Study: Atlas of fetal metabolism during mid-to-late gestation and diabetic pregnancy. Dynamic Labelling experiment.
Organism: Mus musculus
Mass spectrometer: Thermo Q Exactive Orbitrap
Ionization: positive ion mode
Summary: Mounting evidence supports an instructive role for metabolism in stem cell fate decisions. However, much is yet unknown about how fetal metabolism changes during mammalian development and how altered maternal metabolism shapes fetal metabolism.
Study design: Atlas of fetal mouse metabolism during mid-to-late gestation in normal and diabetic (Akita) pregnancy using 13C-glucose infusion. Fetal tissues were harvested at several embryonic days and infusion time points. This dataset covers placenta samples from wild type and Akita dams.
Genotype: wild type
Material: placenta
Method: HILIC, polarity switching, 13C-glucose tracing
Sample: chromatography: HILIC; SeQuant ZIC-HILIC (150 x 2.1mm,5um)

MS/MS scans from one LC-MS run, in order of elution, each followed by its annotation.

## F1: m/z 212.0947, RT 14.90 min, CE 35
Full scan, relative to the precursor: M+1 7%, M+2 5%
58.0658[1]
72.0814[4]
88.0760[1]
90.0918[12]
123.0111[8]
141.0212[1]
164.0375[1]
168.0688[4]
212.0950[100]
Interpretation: Composition C7H18NO4S+; not identified further. Likely class: Organic sulfonic acids and derivatives. (p = 1.00).
Peak formulas, by exact mass: 58.0658 C3H8N+; 72.0814 C4H10N+; 88.0760 C4H10NO+; 90.0918 C4H12NO+; 123.0111 C3H7O3S+; 141.0212 C3H9O4S+; 164.0375 C5H10NO3S+; 168.0688 C5H14NO3S+; 212.0950 C7H18NO4S+ precursor

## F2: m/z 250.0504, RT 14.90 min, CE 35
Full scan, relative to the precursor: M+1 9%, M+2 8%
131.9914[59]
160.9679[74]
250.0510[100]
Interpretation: Composition C7H17KNO4S+; not identified further. This ion alone may not settle the call. (p = 0.98).
Peak formulas, by exact mass: 160.9679 C3H6KO3S+; 250.0510 C7H17KNO4S+ precursor

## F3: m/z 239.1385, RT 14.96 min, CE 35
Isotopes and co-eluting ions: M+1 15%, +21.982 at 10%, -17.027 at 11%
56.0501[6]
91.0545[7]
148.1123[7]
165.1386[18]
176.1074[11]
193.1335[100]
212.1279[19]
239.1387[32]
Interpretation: Composition C12H19N2O3+; not identified further. (p = 0.98).
Candidates for C12H18N2O3 [M+H]+, with the chance of each: O=C(O)C1C2CNCC(C2)C2CCCC(=O)N21: 4%; 2-amino-6-(2-formyl-5-methylpyrrol-1-yl)hexanoic acid, Cc1ccc(C=O)n1CCCCC(N)C(=O)O (in silico): 4%; O=C(O)C1CC2(CN1)CC1(CCCC1)NC2=O: 3%; none of these: 89%
Peak formulas, by exact mass: 56.0501 C3H6N+; 91.0545 C7H7+; 148.1123 C10H14N+; 165.1386 C10H17N2+; 176.1074 C11H14NO+; 193.1335 C11H17N2O+; 212.1279 C11H18NO3+; 239.1387 C12H19N2O3+ precursor

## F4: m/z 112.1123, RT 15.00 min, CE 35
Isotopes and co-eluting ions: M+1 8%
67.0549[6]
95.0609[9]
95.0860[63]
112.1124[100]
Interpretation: Composition C7H14N+; not identified further. (p = 1.00).
Peak formulas, by exact mass: 67.0549 C5H7+; 95.0860 C7H11+; 112.1124 C7H14N+ precursor

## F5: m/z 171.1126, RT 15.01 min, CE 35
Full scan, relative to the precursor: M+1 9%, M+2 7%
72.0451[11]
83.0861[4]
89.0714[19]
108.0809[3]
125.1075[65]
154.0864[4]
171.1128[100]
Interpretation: Composition C8H15N2O2+; not identified further. (p = 0.99).
Peak formulas, by exact mass: 72.0451 C3H6NO+; 83.0861 C6H11+; 89.0714 C3H9N2O+; 108.0809 C7H10N+; 125.1075 C7H13N2+; 154.0864 C8H12NO2+; 171.1128 C8H15N2O2+ precursor

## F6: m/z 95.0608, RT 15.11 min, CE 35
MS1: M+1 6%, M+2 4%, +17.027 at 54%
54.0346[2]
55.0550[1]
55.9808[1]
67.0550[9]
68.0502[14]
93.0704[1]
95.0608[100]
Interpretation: Ion C5H7N2+, likely [M+H]+ of C5H6N2; structure open. (p = 0.93).
Candidates for C5H6N2 [M+H]+, with the chance of each: 2-methylpyrazine, Cc1cnccn1: 37%; none of these: 63%
Peak formulas, by exact mass: 54.0346 C3H4N+; 55.0550 C4H7+; 68.0502 C4H6N+; 95.0608 C5H7N2+ precursor

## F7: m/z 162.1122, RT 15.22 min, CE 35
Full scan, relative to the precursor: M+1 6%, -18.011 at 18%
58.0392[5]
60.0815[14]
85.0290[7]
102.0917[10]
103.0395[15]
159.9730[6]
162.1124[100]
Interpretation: Composition C7H16NO3+; not identified further. (p = 1.00).
Peak formulas, by exact mass: 60.0815 C3H10N+; 85.0290 C4H5O2+; 102.0917 C5H12NO+; 103.0395 C4H7O3+; 162.1124 C7H16NO3+ precursor

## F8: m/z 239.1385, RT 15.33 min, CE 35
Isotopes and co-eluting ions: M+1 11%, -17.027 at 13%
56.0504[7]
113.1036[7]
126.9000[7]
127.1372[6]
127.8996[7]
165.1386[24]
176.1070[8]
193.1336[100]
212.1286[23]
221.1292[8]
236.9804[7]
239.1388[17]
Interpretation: Composition C12H19N2O3+; not identified further. Likely class: Carboxylic acids and derivatives. (p = 0.98).
Candidates for C12H18N2O3 [M+H]+, with the chance of each: O=C(O)C1C2CNCC(C2)C2CCCC(=O)N21: 4%; 2-amino-6-(2-formyl-5-methylpyrrol-1-yl)hexanoic acid, Cc1ccc(C=O)n1CCCCC(N)C(=O)O (in silico): 4%; O=C(O)C1CC2(CN1)CC1(CCCC1)NC2=O: 3%; none of these: 89%
Peak formulas, by exact mass: 56.0504 C3H6N+; 165.1386 C10H17N2+; 176.1070 C11H14NO+; 193.1336 C11H17N2O+; 212.1286 C11H18NO3+; 221.1292 C12H17N2O2+; 239.1388 C12H19N2O3+ precursor

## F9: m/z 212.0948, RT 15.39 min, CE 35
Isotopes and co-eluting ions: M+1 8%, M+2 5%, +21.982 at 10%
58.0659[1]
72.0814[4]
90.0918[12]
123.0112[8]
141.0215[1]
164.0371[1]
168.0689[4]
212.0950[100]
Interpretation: Composition C7H18NO4S+; not identified further. Likely class: Organic sulfonic acids and derivatives. (p = 1.00).
Peak formulas, by exact mass: 58.0659 C3H8N+; 72.0814 C4H10N+; 90.0918 C4H12NO+; 123.0112 C3H7O3S+; 141.0215 C3H9O4S+; 164.0371 C5H10NO3S+; 168.0689 C5H14NO3S+; 212.0950 C7H18NO4S+ precursor

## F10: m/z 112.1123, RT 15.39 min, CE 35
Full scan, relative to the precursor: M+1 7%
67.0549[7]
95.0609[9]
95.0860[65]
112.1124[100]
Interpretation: Composition C7H14N+; not identified further. (p = 1.00).
Peak formulas, by exact mass: 67.0549 C5H7+; 95.0860 C7H11+; 112.1124 C7H14N+ precursor

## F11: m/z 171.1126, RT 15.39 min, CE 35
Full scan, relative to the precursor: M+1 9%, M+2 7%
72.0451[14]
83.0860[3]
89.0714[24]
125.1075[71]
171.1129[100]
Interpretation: Composition C8H15N2O2+; not identified further. (p = 0.99).
Peak formulas, by exact mass: 72.0451 C3H6NO+; 83.0860 C6H11+; 89.0714 C3H9N2O+; 125.1075 C7H13N2+; 171.1129 C8H15N2O2+ precursor

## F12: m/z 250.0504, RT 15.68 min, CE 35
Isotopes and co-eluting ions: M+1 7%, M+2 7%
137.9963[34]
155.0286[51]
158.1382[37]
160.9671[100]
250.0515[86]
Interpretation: Composition C7H17KNO4S+; not identified further. This ion alone may not settle the call. (p = 0.95).
Peak formulas, by exact mass: 155.0286 C6H12KS+; 160.9671 C3H6KO3S+; 250.0515 C7H17KNO4S+ precursor

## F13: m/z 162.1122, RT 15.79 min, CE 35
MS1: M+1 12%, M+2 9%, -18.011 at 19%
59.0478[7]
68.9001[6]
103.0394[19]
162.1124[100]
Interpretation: Composition C7H16NO3+; not identified further. (p = 1.00).
Peak formulas, by exact mass: 103.0394 C4H7O3+; 162.1124 C7H16NO3+ precursor

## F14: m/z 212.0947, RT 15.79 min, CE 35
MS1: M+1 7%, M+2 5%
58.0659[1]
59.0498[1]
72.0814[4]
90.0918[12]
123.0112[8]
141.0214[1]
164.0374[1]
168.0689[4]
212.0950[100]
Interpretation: Composition C7H18NO4S+; not identified further. Likely class: Organic sulfonic acids and derivatives. (p = 1.00).
Peak formulas, by exact mass: 58.0659 C3H8N+; 59.0498 C3H7O+; 72.0814 C4H10N+; 90.0918 C4H12NO+; 123.0112 C3H7O3S+; 141.0214 C3H9O4S+; 164.0374 C5H10NO3S+; 168.0689 C5H14NO3S+; 212.0950 C7H18NO4S+ precursor

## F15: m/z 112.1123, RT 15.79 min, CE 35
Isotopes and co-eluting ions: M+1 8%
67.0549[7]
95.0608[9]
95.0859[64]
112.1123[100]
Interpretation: Composition C7H14N+; not identified further. (p = 1.00).
Peak formulas, by exact mass: 67.0549 C5H7+; 95.0859 C7H11+; 112.1123 C7H14N+ precursor

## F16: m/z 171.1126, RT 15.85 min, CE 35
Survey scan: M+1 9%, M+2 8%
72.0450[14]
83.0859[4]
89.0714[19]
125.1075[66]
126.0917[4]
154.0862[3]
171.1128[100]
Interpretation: Composition C8H15N2O2+; not identified further. (p = 0.99).
Peak formulas, by exact mass: 72.0450 C3H6NO+; 83.0859 C6H11+; 89.0714 C3H9N2O+; 125.1075 C7H13N2+; 126.0917 C7H12NO+; 154.0862 C8H12NO2+; 171.1128 C8H15N2O2+ precursor

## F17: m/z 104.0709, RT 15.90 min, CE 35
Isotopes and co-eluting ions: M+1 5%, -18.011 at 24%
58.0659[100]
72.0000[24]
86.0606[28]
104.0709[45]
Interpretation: Composition C4H10NO2+; not identified further. (p = 0.94).
Candidates for C4H9NO2 [M+H]+, with the chance of each: 2-(dimethylamino)-2-hydroxyacetaldehyde, CN(C)C(O)C=O: 20%; 1-amino-1-hydroxybutan-2-one, CCC(=O)C(N)O: 8%; Dimethylglycine, CN(C)CC(=O)O: 8%; N-methyl-2-oxopropan-1-amine oxide, CC(=O)C[NH+](C)[O-]: 7%; none of these: 57%
Peak formulas, by exact mass: 58.0659 C3H8N+; 86.0606 C4H8NO+; 104.0709 C4H10NO2+ precursor

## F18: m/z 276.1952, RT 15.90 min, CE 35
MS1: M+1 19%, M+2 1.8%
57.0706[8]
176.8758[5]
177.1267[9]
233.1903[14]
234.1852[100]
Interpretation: Composition C17H26NO2+; not identified further. (p = 0.93).
Candidates for C17H25NO2 [M+H]+, with the chance of each: CC(C)(C)c1cc(C2CC(=O)N2)cc(C(C)(C)C)c1O (in silico): 10%; 3-(3,5-ditert-butyl-2-hydroxyphenyl)prop-2-enamide, CC(C)(C)c1cc(C=CC(N)=O)c(O)c(C(C)(C)C)c1: 3%; none of these: 87%
Peak formulas, by exact mass: 57.0706 C4H9+; 177.1267 C12H17O+; 233.1903 C16H25O+; 234.1852 C15H24NO+

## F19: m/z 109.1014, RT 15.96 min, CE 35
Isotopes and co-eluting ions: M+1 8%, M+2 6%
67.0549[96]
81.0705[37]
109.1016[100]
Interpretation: Composition C8H13+; not identified further. (p = 1.00).
Peak formulas, by exact mass: 67.0549 C5H7+; 81.0705 C6H9+; 109.1016 C8H13+ precursor

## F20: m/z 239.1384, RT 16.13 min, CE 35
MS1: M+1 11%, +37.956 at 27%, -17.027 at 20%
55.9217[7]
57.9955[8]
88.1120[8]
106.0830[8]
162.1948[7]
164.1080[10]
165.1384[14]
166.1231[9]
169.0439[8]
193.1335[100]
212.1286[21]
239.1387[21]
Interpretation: Composition C12H19N2O3+; not identified further. (p = 0.99).
Peak formulas, by exact mass: 88.1120 C5H14N+; 164.1080 C10H14NO+; 165.1384 C10H17N2+; 166.1231 C10H16NO+; 193.1335 C11H17N2O+; 212.1286 C11H18NO3+; 239.1387 C12H19N2O3+ precursor

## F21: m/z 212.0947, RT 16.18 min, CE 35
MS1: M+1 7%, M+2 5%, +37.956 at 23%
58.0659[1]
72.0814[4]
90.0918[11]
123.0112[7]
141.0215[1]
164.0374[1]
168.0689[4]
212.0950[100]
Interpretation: Composition C7H18NO4S+; not identified further. Likely class: Organic sulfonic acids and derivatives. (p = 1.00).
Peak formulas, by exact mass: 58.0659 C3H8N+; 72.0814 C4H10N+; 90.0918 C4H12NO+; 123.0112 C3H7O3S+; 141.0215 C3H9O4S+; 164.0374 C5H10NO3S+; 168.0689 C5H14NO3S+; 212.0950 C7H18NO4S+ precursor

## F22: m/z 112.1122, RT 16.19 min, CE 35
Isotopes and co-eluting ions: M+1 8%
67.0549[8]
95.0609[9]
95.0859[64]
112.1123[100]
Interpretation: Composition C7H14N+; not identified further. (p = 1.00).
Peak formulas, by exact mass: 67.0549 C5H7+; 95.0859 C7H11+; 112.1123 C7H14N+ precursor

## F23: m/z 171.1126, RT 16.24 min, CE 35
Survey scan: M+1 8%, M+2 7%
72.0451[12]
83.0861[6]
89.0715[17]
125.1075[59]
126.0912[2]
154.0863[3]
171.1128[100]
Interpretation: Composition C8H15N2O2+; not identified further. (p = 0.99).
Peak formulas, by exact mass: 72.0451 C3H6NO+; 83.0861 C6H11+; 89.0715 C3H9N2O+; 125.1075 C7H13N2+; 126.0912 C7H12NO+; 154.0863 C8H12NO2+; 171.1128 C8H15N2O2+ precursor

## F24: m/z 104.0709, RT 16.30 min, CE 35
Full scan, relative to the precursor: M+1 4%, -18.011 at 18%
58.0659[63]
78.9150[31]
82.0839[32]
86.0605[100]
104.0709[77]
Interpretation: Composition C4H10NO2+; not identified further. (p = 0.93).
Candidates for C4H9NO2 [M+H]+, with the chance of each: 3-amino-1-hydroxybutan-2-one, CC(N)C(=O)CO: 4%; methyl 2-hydroxypropanimidate, COC(=N)C(C)O: 3%; 3-aminoisobutanoic acid, CC(CN)C(=O)O: 3%; none of these: 90%
Peak formulas, by exact mass: 58.0659 C3H8N+; 86.0605 C4H8NO+; 104.0709 C4H10NO2+ precursor

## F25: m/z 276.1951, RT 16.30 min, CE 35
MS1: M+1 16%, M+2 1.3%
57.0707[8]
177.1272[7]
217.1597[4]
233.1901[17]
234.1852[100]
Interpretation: Composition C17H26NO2+; not identified further. (p = 0.99).
Peak formulas, by exact mass: 57.0707 C4H9+; 177.1272 C12H17O+; 217.1597 C15H21O+; 233.1901 C16H25O+; 234.1852 C15H24NO+
